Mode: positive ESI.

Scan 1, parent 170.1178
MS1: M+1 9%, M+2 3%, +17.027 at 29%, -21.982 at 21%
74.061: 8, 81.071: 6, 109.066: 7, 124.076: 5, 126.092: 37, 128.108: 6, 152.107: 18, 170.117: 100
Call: Main product ions: 152.107 C9H14NO+, 128.108 C7H14NO+, 126.092 C7H12NO+, 109.066 C7H9O+, 81.071 C6H9+, 74.061 C3H8NO+. Composition C9H16NO2+; not identified further. Retention time: 0.1 min.

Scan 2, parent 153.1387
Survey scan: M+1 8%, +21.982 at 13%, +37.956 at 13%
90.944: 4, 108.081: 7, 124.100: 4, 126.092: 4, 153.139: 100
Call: Composition C9H17N2+; not identified further. Retention time: 0.1 min.

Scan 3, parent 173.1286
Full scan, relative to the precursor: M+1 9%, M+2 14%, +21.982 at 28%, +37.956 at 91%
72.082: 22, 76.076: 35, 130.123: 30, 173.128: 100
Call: Peaks explained: 130.123 C7H16NO+, 76.076 C3H10NO+, 72.082 C4H10N+. Composition C8H17N2O2+; not identified further. Retention time: 0.1 min.

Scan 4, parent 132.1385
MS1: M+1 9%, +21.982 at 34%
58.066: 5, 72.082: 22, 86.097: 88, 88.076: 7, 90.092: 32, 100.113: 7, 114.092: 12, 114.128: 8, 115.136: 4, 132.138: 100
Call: Fragments: 114.128 C7H16N+, 100.113 C6H14N+, 90.092 C4H12NO+, 88.076 C4H10NO+, 86.097 C5H12N+, 72.082 C4H10N+. Composition C7H18NO+; not identified further. Class: Organonitrogen compounds. Retention time: 0.1 min.

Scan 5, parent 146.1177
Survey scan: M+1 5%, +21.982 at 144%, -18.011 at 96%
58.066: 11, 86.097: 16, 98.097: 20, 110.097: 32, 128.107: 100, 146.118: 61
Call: Peaks explained: 128.107 C7H14NO+, 110.097 C7H12N+, 98.097 C6H12N+. Composition C7H16NO2+; not identified further. Retention time: 0.1 min.

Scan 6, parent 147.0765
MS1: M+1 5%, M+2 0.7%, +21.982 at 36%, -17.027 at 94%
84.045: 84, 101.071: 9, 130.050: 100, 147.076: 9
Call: Neutral losses: H3N (ammonia) to 130.050. Putatively Glutamine (C5H10N2O3, [M+H]+): N=C(O)CCC(N)C(=O)O Isomers are not excluded. Retention time: 0.2 min.

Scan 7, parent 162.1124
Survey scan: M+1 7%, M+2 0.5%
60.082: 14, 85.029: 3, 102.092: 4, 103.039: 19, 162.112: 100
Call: Assigned ions: 103.039 C4H7O3+, 102.092 C5H12NO+, 85.029 C4H5O2+, 60.082 C3H10N+. Composition C7H16NO3+; not identified further. Retention time: 0.2 min.

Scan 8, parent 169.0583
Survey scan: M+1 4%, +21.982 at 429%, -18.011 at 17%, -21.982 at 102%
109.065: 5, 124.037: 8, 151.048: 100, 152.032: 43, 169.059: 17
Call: Main product ions: 152.032 C5H7NNaO3+, 151.048 C5H8N2NaO2+, 124.037 C4H7NNaO2+. Best structure, with high confidence: Glutamine, NC(=O)CCC(N)C(=O)O (C5H10N2O3, [M+Na]+). Retention time: 0.2 min.
Candidates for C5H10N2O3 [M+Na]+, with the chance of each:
  Glutamine, NC(=O)CCC(N)C(=O)O, p=94%
  something else, p=6%

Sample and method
Sample origin: Homo sapiens
Mass spectrometer: Thermo Scientific Q Exactive Orbitrap
This injection: treatment: intracerebroventricular transplantation of allogeneic neural stem cells; method: lipidomics positive mode; time: run-in end (before transplantation); material: cerebrospinal fluid; clinical group: secondary progressive multiple sclerosis; time group: REND
Data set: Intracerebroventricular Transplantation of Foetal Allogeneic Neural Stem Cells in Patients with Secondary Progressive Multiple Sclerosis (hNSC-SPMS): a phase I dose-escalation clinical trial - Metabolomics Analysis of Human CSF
